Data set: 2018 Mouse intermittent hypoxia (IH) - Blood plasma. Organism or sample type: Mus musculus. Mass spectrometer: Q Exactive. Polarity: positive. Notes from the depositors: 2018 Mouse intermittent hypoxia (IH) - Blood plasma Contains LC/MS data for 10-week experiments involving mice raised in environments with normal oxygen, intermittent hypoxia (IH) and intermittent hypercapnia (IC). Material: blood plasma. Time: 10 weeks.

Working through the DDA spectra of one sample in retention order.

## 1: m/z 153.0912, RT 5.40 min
89.002	25
93.070	19	C7H9+ (C2H4O2 lost)
95.049	100	C6H7O+ (C3H6O lost)
98.007	20
100.014	14
107.086	17	C8H11+ (CH2O2 lost)
112.018	14
112.087	22
135.081	24	C9H11O+ (H2O lost)
153.091	14	C9H13O2+ (precursor)
ID: Composition C9H13O2+; not identified further.

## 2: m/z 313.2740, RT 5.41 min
57.070	15	C4H9+
69.070	12	C5H9+
71.086	15	C5H11+
81.070	19	C6H9+
95.049	100	C6H7O+
95.086	27	C7H11+
109.101	12	C8H13+
221.190	30
279.232	57	C18H31O2+ (CH6O lost)
297.243	22	C18H33O3+ (CH4 lost)
ID: Composition C19H37O3+; not identified further.

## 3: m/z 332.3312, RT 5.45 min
57.070	9	C4H9+
58.066	22	C3H8N+
71.086	10	C5H11+
85.101	7	C6H13+
89.060	5
91.054	57	C7H7+
95.049	20
95.086	7	C7H11+
240.269	25	C16H34N+ (C7H8 lost)
332.331	100	C23H42N+ (precursor)
ID: Benzyl-dimethyl-tetradecylammonium, CCCCCCCCCCCCCC[N+](C)(C)Cc1ccccc1 or a close isomer (C23H42N, [M]+). Class: Benzene and substituted derivatives.
Ranked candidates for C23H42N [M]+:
- Benzyl-dimethyl-tetradecylammonium, CCCCCCCCCCCCCC[N+](C)(C)Cc1ccccc1: 91%
- not listed: 9%

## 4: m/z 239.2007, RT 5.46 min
55.055	12	C4H7+
57.070	13	C4H9+
69.070	28	C5H9+
83.086	26	C6H11+
95.086	15	C7H11+
97.101	18	C7H13+
111.117	14	C8H15+
113.060	100	C6H9O2+
198.223	21
239.201	31	C15H27O2+ (precursor)
ID: Likely formula C15H26O2 ([M+H]+, ion C15H27O2+).

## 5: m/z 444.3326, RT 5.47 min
69.034	74	C4H5O+
69.070	41	C5H9+
71.086	39	C5H11+
81.070	67	C6H9+
83.086	53	C6H11+
95.086	68	C7H11+
97.101	53	C7H13+
129.055	45	C6H9O3+
263.237	48	C18H31O+
299.258	100	C18H35O3+
ID: Likely formula C24H42O6 ([M+NH4]+, ion C24H46NO6+).
Ranked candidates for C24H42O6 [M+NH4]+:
- CCCCCCCCC1OC1CCCCCCCC(=O)OC1COC2C(O)COC12 (in silico): 11%
- CCCCCCC(O)CC=CCCCCCCCC(=O)OC1COC2C(O)COC12: 7%
- not listed: 82%

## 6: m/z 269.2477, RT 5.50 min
57.070	68	C4H9+
69.070	56	C5H9+
71.086	58	C5H11+
81.070	96	C6H9+
83.086	53	C6H11+
95.086	100	C7H11+
97.101	45	C7H13+
109.101	40	C8H13+
228.232	44
269.248	95	C17H33O2+ (precursor)
ID: Composition C17H33O2+; not identified further.

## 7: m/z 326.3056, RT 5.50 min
57.070	65	C4H9+
67.055	49	C5H7+
69.070	100	C5H9+
71.086	65	C5H11+
81.070	94	C6H9+
83.086	90	C6H11+
95.086	100	C7H11+
97.101	93	C7H13+
109.101	60	C8H13+
111.117	43	C8H15+
ID: Composition C20H40NO2+; not identified further.

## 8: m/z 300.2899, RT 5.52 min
57.070	7	C4H9+
62.060	100	C2H8NO+
71.086	6	C5H11+
81.070	3	C6H9+
85.101	3	C6H13+
95.086	5	C7H11+
282.279	3	C18H36NO+ (H2O lost)
283.263	14	C18H35O2+ (NH3 lost)
284.267	3
300.290	14	C18H38NO2+ (precursor)
ID: [M+H]+ of Palmitoylethanolamide (C18H37NO2); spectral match. C(C)CCCCCCCCCCCCCC(=O)NCCO The spectrum does not place double bonds or branches. Class: Organic acids and derivatives / Carboximidic acids and derivatives.

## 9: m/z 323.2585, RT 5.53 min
57.070	21	C4H9+
69.070	28	C5H9+
71.086	17	C5H11+
81.070	17	C6H9+
83.086	26	C6H11+
95.086	19	C7H11+
97.101	19	C7H13+
263.237	27	C18H31O+ (C2H4O2 lost)
291.232	100	C19H31O2+ (CH4O lost)
292.236	24
ID: Composition C20H35O3+; not identified further.

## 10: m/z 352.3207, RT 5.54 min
57.070	38	C4H9+
67.055	55	C5H7+
69.070	25	C5H9+
81.070	94	C6H9+
83.086	21	C6H11+
95.086	100	C7H11+
109.101	71	C8H13+
123.117	38	C9H15+
335.295	69	C22H39O2+ (NH3 lost)
336.298	20
ID: Composition C22H42NO2+; not identified further. Class: Fatty Acyls.

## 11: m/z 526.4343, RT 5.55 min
57.070	5	C4H9+
71.086	7	C5H11+
85.101	6	C6H13+
89.060	100
95.086	3
133.086	70
134.090	4
177.112	17
327.202	27	C14H31O8+
328.204	5
ID: Likely formula C27H56O8 ([M+NH4]+, ion C27H60NO8+). Class: Organooxygen compounds.
Ranked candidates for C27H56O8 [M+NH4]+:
- CCCCCCCCCCCCCOCCOCCOCCOCCOCCOCCOCCO: 19%
- CCCCCCCCCCCC(C)OCCOCCOCCOCCOCCOCCOCCO (in silico): 10%
- not listed: 71%

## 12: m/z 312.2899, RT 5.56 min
57.070	13	C4H9+
69.070	7	C5H9+
71.086	13	C5H11+
81.070	8	C6H9+
85.101	6	C6H13+
88.076	100	C4H10NO+
95.086	12	C7H11+
109.102	6	C8H13+
242.248	19
312.290	17	C19H38NO2+ (precursor)
ID: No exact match. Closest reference: C15-HSL, CCCCCCCCCCCCCCC(=O)NC1CCOC1=O ([M+H]+ 326.2690), shifted by -13.9793 (+H2 -O). So [M+H]+ of C19H37NO2. Reads as a carbonyl reduced to CH2. The formula is firmer than the structure.

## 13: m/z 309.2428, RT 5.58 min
67.055	25	C5H7+
69.070	37	C5H9+
81.070	41	C6H9+
83.086	34	C6H11+
93.070	26	C7H9+
95.086	30	C7H11+
97.101	27	C7H13+
107.086	26	C8H11+
109.101	23	C8H13+
277.217	100	C18H29O2+ (CH4O lost)
ID: Composition C19H33O3+; not identified further. Class: Fatty Acyls.

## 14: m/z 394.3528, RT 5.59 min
57.070	24	C4H9+
71.086	25	C5H11+
85.101	16	C6H13+
89.060	100
107.071	9	C4H11O3+
133.086	40
151.097	8	C6H15O4+
177.112	8
195.123	52	C8H19O5+
377.325	16	C21H45O5+ (NH3 lost)
ID: Likely formula C21H44O5 ([M+NH4]+, ion C21H48NO5+). Class: Organooxygen compounds.
Ranked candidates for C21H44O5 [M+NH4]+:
- 2-[2-[2-(2-tridecoxyethoxy)ethoxy]ethoxy]ethanol, CCCCCCCCCCCCCOCCOCCOCCOCCO: 30%
- 2-[2-[2-[2-(11-methyldodecoxy)ethoxy]ethoxy]ethoxy]ethanol, CC(C)CCCCCCCCCCOCCOCCOCCOCCO: 5%
- not listed: 65%

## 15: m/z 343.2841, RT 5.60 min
57.070	35	C4H9+
67.055	25	C5H7+
69.070	100	C5H9+
81.070	51	C6H9+
83.086	55	C6H11+
95.086	69	C7H11+
97.101	26	C7H13+
109.101	36	C8H13+
111.117	23	C8H15+
240.269	31
ID: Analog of FA 16:1; mass difference +88.0524, +C4H8O2. So [M+H]+ of C20H38O4. The formula is firmer than the structure.

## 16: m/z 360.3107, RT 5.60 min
57.070	29	C4H9+
69.070	100	C5H9+
81.070	34	C6H9+
83.086	42	C6H11+
95.086	46	C7H11+
111.117	29	C8H15+
163.075	38
187.133	32	C10H19O3+
279.232	48	C18H31O2+ (C2H11NO2 lost)
311.259	34	C19H35O3+ (CH7NO lost)
ID: Likely formula C20H38O4 ([M+NH4]+, ion C20H42NO4+).

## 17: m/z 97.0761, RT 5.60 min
55.055	2	C4H7+ (CH2N2 lost)
56.050	13	C3H6N+ (C2H3N lost)
57.045	2	C2H5N2+ (C3H4 lost)
69.045	2	C3H5N2+ (C2H4 lost)
70.065	2	C4H8N+ (HCN lost)
80.013	2
81.045	1
97.076	100	C5H9N2+ (precursor)
ID: Composition C5H9N2+; not identified further. Class: Azoles.

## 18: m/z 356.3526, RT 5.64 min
57.070	44	C4H9+
69.070	57	C5H9+
71.086	29	C5H11+
81.070	44	C6H9+
83.086	58	C6H11+
95.086	45	C7H11+
97.101	59	C7H13+
303.305	28	C22H39+ (2 H2O + NH3 lost)
338.342	100	C22H44NO+ (H2O lost)
339.345	29
ID: Likely formula C22H45NO2 ([M+H]+, ion C22H46NO2+). Class: Fatty Acyls.

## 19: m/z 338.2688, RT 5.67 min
57.070	40	C4H9+
69.070	63	C5H9+
70.065	40	C4H8N+
81.070	45	C6H9+
83.086	50	C6H11+
95.086	41	C7H11+
166.159	53	C11H20N+
198.150	57	C11H20NO2+
238.180	38	C14H24NO2+
338.269	100	C20H36NO3+ (precursor)
ID: Composition C20H36NO3+; not identified further.

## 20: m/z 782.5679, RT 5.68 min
57.070	7	C4H9+
69.070	6	C5H9+
71.086	5	C5H11+
81.070	8	C6H9+
83.086	5	C6H11+
86.097	45	C5H12N+
95.086	10	C7H11+
146.982	100	C2H5NaO4P+
184.074	19
599.502	5	C37H68NaO4+
ID: Lipid PC 34:1 (C42H82NO8P, [M+Na]+); chains and positions are not fixed.

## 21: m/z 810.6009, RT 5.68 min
60.081	2
86.097	15	C5H12N+
125.000	5	C2H6O4P+
146.982	10
184.074	100	C5H15NO4P+
185.077	4
ID: Likely formula C46H84NO8P ([M+H]+, ion C46H85NO8P+). Class: Glycerophospholipids.

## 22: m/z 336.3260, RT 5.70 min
57.070	37	C4H9+
67.055	47	C5H7+
69.070	73	C5H9+
81.070	90	C6H9+
83.086	73	C6H11+
95.086	100	C7H11+
97.101	62	C7H13+
109.101	74	C8H13+
301.289	35	C22H37+ (H2O + NH3 lost)
319.300	64	C22H39O+ (NH3 lost)
ID: Likely formula C22H41NO ([M+H]+, ion C22H42NO+).

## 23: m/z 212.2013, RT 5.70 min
55.055	40	C4H7+
69.070	81	C5H9+
83.086	75	C6H11+
97.101	100	C7H13+
121.101	48
131.930	48
149.941	90
177.164	60	C13H21+ (H2O + NH3 lost)
195.175	48	C13H23O+ (NH3 lost)
212.201	99	C13H26NO+ (precursor)
ID: Composition C13H26NO+; not identified further.

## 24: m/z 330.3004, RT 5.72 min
57.070	61	C4H9+
69.070	37	C5H9+
71.086	63	C5H11+
81.070	63	C6H9+
83.086	53	C6H11+
95.086	63	C7H11+
97.101	67	C7H13+
109.101	35	C8H13+
263.237	40	C18H31O+ (CH9NO2 lost)
299.258	100	C18H35O3+ (CH5N lost)
ID: Composition C19H40NO3+; not identified further.

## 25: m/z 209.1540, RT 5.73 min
67.055	41	C5H7+
81.070	100	C6H9+
83.086	17	C6H11+
93.070	26	C7H9+
95.086	95	C7H11+
107.086	33	C8H11+
131.086	23	C10H11+ (C3H10O2 lost)
149.133	23	C11H17+ (C2H4O2 lost)
173.133	47	C13H17+ (2 H2O lost)
209.154	59	C13H21O2+ (precursor)
ID: Composition C13H21O2+; not identified further.

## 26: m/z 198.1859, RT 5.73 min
74.097	83	C4H12N+
81.070	43	C6H9+
83.086	74	C6H11+
86.060	34	C4H8NO+
97.101	56	C7H13+
100.076	59	C5H10NO+ (C7H14 lost)
114.092	39	C6H12NO+ (C6H12 lost)
163.148	100	C12H19+ (H2O + NH3 lost)
181.159	49	C12H21O+ (NH3 lost)
198.186	91	C12H24NO+ (precursor)
ID: Composition C12H24NO+; not identified further.

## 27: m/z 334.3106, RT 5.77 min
67.055	51	C5H7+
69.070	22	C5H9+
81.070	99	C6H9+
95.086	100	C7H11+
109.101	73	C8H13+
121.102	26	C9H13+
123.117	34	C9H15+
135.117	27	C10H15+
317.284	73	C22H37O+ (NH3 lost)
334.311	33	C22H40NO+ (precursor)
ID: Composition C22H40NO+; not identified further. Class: Fatty Acyls.

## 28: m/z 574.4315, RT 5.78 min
67.055	35	C5H7+
69.034	23	C4H5O+
81.034	30	C5H5O+
83.049	26	C5H7O+
95.086	21	C7H11+
109.101	73	C8H13+
111.044	100	C6H7O2+
129.055	42	C6H9O3+
173.118	29	C9H17O3+
385.295	18	C22H41O5+
ID: Likely formula C31H56O8 ([M+NH4]+, ion C31H60NO8+).

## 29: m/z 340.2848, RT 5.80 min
58.029	14	C2H4NO+
70.065	41	C4H8N+
81.070	18	C6H9+
84.045	17	C4H6NO+
95.086	24	C7H11+
109.101	12	C8H13+
168.175	100	C11H22N+
180.139	18	C11H18NO+
198.150	94	C11H20NO2+
340.285	51	C20H38NO3+ (precursor)
ID: Composition C20H38NO3+; not identified further.

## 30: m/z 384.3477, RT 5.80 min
57.070	25	C4H9+
69.070	34	C5H9+
81.070	28	C6H9+
83.086	37	C6H11+
95.086	27	C7H11+
97.101	39	C7H13+
135.117	21	C10H15+
321.315	31	C22H41O+ (CH5NO2 lost)
338.342	100	C22H44NO+ (CH2O2 lost)
339.345	22
ID: Likely formula C23H45NO3 ([M+H]+, ion C23H46NO3+).
